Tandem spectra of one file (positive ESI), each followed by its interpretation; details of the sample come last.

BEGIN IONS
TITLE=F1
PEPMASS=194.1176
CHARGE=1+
135.044 999 C8H7O2+
107.049 162 C7H7O+
118.954 135
147.957 76
119.962 66
130.057 58
82.933 54
END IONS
Composition C11H16NO2+; not identified further. Retention 1.2 min.

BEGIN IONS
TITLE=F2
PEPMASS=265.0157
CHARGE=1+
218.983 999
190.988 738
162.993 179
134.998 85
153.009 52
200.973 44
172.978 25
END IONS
No annotation. Retention 1.4 min.

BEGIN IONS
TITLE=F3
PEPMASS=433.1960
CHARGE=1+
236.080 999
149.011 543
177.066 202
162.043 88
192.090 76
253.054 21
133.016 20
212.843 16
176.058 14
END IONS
Not annotated. Retention 1.6 min.

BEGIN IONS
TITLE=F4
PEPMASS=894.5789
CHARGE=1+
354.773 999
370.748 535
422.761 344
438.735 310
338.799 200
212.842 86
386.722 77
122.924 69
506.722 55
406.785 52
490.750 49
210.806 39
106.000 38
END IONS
No annotation. Retention 1.6 min.

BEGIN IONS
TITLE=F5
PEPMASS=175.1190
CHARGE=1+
116.070 999 C5H10NO2+ (*CCCC(N)C(=O)O)
130.097 984 C5H12N3O+
112.086 301 C5H10N3+
84.080 196 C5H10N+
98.060 101 C5H8NO+
158.092 99 C6H12N3O2+
97.076 76 C5H9N2+
88.075 48 C4H10NO+
175.119 40 C6H15N4O2+ (precursor)
115.086 31
113.070 23
141.065 22
105.003 19
85.076 17
END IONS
[M+H]+ of C6H14N4O2: Arginine, NC(N)=NCCCC(N)C(=O)O. Retention 1.5 min.
Structure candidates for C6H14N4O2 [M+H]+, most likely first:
Arginine, NC(N)=NCCCC(N)C(=O)O (91%)
something else (9%)

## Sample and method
Sample origin: Sorghum bicolor
MS platform: Orbitrap Fusion
Strain: accession PI29
Material: root
Method: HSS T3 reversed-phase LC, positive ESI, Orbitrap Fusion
Project: Sorghum Root Metabolomics
